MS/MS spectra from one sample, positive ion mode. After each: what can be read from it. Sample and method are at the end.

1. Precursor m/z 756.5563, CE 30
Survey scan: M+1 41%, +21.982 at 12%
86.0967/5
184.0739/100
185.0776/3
Lipid: PC 34:3 (C42H78NO8P, [M+H]+). Retention 6.1 min.
Peak formulas, by exact mass: 184.0739 = C5H15NO4P+; 86.0967 = C5H12N+

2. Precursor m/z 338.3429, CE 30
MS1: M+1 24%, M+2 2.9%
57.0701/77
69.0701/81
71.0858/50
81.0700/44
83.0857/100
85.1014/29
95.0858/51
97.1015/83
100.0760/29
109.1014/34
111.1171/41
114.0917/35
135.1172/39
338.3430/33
Lipid FA 22:1 amide (C22H43NO, [M+H]+), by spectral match. Compound class: fatty acid amide. Retention 6.1 min.
Peak formulas, by exact mass: 338.3430 = C22H44NO+ (precursor); 135.1172 = C10H15+; 114.0917 = C6H12NO+; 111.1171 = C8H15+; 109.1014 = C8H13+; 100.0760 = C5H10NO+; 97.1015 = C7H13+; 95.0858 = C7H11+; 85.1014 = C6H13+; 83.0857 = C6H11+; 81.0700 = C6H9+; 71.0858 = C5H11+; 69.0701 = C5H9+; 57.0701 = C4H9+

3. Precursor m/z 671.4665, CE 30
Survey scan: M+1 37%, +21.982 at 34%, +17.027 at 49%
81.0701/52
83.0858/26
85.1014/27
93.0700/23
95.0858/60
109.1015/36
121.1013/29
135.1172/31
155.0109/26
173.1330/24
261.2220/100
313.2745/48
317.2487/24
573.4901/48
Likely formula C37H67O8P ([M+H]+, ion C37H68O8P+). Likely class: Glycerophospholipids. Confidence 0.99. Retention 6.1 min.
Peak formulas, by exact mass: 573.4901 = C37H65O4+ loss of H3PO4; 317.2487 = C21H33O2+; 313.2745 = C19H37O3+; 261.2220 = C18H29O+; 173.1330 = C13H17+; 155.0109 = C3H8O5P+; 135.1172 = C10H15+; 121.1013 = C9H13+; 109.1015 = C8H13+; 95.0858 = C7H11+; 93.0700 = C7H9+; 85.1014 = C6H13+; 83.0858 = C6H11+; 81.0701 = C6H9+

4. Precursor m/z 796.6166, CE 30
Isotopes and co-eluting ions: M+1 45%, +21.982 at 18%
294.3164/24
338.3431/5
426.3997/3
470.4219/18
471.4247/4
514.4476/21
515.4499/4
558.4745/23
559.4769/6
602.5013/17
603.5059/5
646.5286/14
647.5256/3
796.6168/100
Not annotated. Retention 6.0 min.

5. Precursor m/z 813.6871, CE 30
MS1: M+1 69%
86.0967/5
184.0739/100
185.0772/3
Fragments are those of a sphingomyelin. Mass fits SM 42:2;O2, C47H93N2O6P, as [M+H]+. Retention 6.1 min.
Peak formulas, by exact mass: 184.0739 = C5H15NO4P+; 86.0967 = C5H12N+

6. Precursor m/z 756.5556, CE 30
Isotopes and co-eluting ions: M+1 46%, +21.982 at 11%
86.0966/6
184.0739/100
Likely formula C42H78NO8P ([M+H]+, ion C42H79NO8P+). Likely class: Glycerophospholipids. Confidence 0.95. Retention 6.0 min.
Peak formulas, by exact mass: 184.0739 = C5H15NO4P+; 86.0966 = C5H12N+

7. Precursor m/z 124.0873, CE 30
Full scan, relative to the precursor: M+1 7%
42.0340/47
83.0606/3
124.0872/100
Likely formula C6H9N3 ([M+H]+, ion C6H10N3+). Confidence 0.92. Retention 6.1 min.
Peak formulas, by exact mass: 124.0872 = C6H10N3+ (precursor); 83.0606 = C4H7N2+ loss of C2H3N; 42.0340 = C2H4N+ loss of C4H6N2
Chance of each structure for C6H9N3 [M+H]+: 2,4,6-trimethyl-1,3,5-triazine, Cc1nc(C)nc(C)n1 (0.43); 3,3'-Iminobispropanenitrile, N#CCCNCCC#N (0.10); 2,5-dimethylpyrimidin-4-amine, Cc1ncc(C)c(N)n1 (0.03); other (0.44)

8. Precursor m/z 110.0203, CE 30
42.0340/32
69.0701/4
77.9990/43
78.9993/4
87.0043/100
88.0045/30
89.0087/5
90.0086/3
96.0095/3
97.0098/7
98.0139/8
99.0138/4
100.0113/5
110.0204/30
No annotation. Retention 6.1 min.

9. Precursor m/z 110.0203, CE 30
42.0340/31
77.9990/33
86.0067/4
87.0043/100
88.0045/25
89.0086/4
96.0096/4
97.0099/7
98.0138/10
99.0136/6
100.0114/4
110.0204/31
No confident match or formula. Retention 6.1 min.

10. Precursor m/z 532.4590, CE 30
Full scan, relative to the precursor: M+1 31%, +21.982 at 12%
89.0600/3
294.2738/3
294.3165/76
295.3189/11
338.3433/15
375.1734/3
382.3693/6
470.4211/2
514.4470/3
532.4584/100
Likely formula C30H61NO6 ([M+H]+, ion C30H62NO6+). Confidence 0.83. Retention 6.1 min.
Peak formulas, by exact mass: 532.4584 = C30H62NO6+ (precursor); 514.4470 = C30H60NO5+ loss of H2O; 382.3693 = C24H48NO2+; 338.3433 = C22H44NO+; 294.3165 = C20H40N+
Chance of each structure for C30H61NO6 [M+H]+: CCCCCCCCC=CCCCCCCCCNCCOCCOCCOCCOCCOCCO (in silico) (0.16); other (0.84)

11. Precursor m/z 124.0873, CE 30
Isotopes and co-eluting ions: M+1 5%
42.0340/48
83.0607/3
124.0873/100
Likely formula C6H9N3 ([M+H]+, ion C6H10N3+). Confidence 0.92. Retention 6.1 min.
Peak formulas, by exact mass: 124.0873 = C6H10N3+ (precursor); 83.0607 = C4H7N2+ loss of C2H3N; 42.0340 = C2H4N+ loss of C4H6N2
Chance of each structure for C6H9N3 [M+H]+: 2,4,6-trimethyl-1,3,5-triazine, Cc1nc(C)nc(C)n1 (0.43); 3,3'-Iminobispropanenitrile, N#CCCNCCC#N (0.10); 2,5-dimethylpyrimidin-4-amine, Cc1ncc(C)c(N)n1 (0.03); other (0.44)

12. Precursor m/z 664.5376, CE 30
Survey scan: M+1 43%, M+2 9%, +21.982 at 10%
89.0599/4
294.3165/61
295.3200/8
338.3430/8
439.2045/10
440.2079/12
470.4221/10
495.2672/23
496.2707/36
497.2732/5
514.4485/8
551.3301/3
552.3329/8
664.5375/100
Not annotated. Retention 6.1 min.

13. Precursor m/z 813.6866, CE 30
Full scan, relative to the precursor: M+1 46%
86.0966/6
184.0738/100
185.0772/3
Lipid SM 42:2;O2 (C47H93N2O6P, [M+H]+); chains and positions are not fixed. Confidence 0.98. Retention 6.1 min.
Peak formulas, by exact mass: 184.0738 = C5H15NO4P+; 86.0966 = C5H12N+

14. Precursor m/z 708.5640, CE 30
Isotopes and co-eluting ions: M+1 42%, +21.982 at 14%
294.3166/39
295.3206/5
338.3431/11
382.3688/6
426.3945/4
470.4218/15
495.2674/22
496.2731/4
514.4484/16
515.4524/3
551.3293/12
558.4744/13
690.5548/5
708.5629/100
No annotation. Retention 6.0 min.

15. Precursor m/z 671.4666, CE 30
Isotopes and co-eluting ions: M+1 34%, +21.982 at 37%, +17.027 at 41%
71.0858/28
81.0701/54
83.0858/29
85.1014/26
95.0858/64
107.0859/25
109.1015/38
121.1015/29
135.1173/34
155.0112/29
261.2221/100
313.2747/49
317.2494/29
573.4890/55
Likely formula C37H67O8P ([M+H]+, ion C37H68O8P+). Likely class: Glycerophospholipids. Confidence 0.99. Retention 6.0 min.
Peak formulas, by exact mass: 573.4890 = C37H65O4+ loss of H3PO4; 317.2494 = C21H33O2+; 313.2747 = C19H37O3+; 261.2221 = C18H29O+; 155.0112 = C3H8O5P+; 135.1173 = C10H15+; 121.1015 = C9H13+; 109.1015 = C8H13+; 107.0859 = C8H11+; 95.0858 = C7H11+; 85.1014 = C6H13+; 83.0858 = C6H11+; 81.0701 = C6H9+; 71.0858 = C5H11+

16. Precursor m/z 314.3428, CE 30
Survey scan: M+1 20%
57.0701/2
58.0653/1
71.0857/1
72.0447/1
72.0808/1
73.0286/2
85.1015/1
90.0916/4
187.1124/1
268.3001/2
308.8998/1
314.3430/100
The ion is C20H44NO+. Likely class: Organonitrogen compounds. Confidence 0.99. Retention 6.1 min.
Peak formulas, by exact mass: 314.3430 = C20H44NO+ (precursor); 268.3001 = C18H38N+ loss of C2H6O; 90.0916 = C4H12NO+; 85.1015 = C6H13+; 72.0808 = C4H10N+; 71.0857 = C5H11+; 58.0653 = C3H8N+; 57.0701 = C4H9+
Chance of each structure for C20H44NO [M]+: hexadecyl-(2-hydroxyethyl)-dimethylazanium, CCCCCCCCCCCCCCCC[N+](C)(C)CCO (0.12); other (0.88)

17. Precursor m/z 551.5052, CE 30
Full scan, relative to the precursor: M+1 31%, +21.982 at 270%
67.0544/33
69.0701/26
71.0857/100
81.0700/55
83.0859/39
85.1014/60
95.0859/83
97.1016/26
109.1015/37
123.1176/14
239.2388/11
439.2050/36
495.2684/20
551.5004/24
The ion is C35H67O4+. Likely class: Glycerolipids. Confidence 1.00. Retention 6.1 min.
Peak formulas, by exact mass: 551.5004 = C35H67O4+ (precursor); 123.1176 = C9H15+; 109.1015 = C8H13+; 97.1016 = C7H13+; 95.0859 = C7H11+; 85.1014 = C6H13+; 83.0859 = C6H11+; 81.0700 = C6H9+; 71.0857 = C5H11+; 69.0701 = C5H9+; 67.0544 = C5H7+

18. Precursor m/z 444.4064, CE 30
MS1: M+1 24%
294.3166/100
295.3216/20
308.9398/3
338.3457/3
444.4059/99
The ion is C26H54NO4+. Confidence 0.97. Retention 6.1 min.
Peak formulas, by exact mass: 444.4059 = C26H54NO4+ (precursor); 294.3166 = C20H40N+

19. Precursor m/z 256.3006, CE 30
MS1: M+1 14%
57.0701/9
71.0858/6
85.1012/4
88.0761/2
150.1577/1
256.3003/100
The ion is C17H38N+. Likely class: Organonitrogen compounds. Confidence 1.00. Retention 6.0 min.
Peak formulas, by exact mass: 256.3003 = C17H38N+ (precursor); 85.1012 = C6H13+; 71.0858 = C5H11+; 57.0701 = C4H9+

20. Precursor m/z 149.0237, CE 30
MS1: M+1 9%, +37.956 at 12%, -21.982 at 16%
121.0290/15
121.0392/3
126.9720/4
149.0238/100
The ion is C8H5O3+. May be an in-source fragment. Confidence 0.98. Retention 6.1 min.
Peak formulas, by exact mass: 149.0238 = C8H5O3+ (precursor); 121.0290 = C7H5O2+ loss of CO

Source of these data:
Mass spectrometer: Thermo Orbitrap Exploris 120
Strain: isolate FR1
Method: positive ion mode
Group: thermophile
Material: sterilized milk culture
Treatment: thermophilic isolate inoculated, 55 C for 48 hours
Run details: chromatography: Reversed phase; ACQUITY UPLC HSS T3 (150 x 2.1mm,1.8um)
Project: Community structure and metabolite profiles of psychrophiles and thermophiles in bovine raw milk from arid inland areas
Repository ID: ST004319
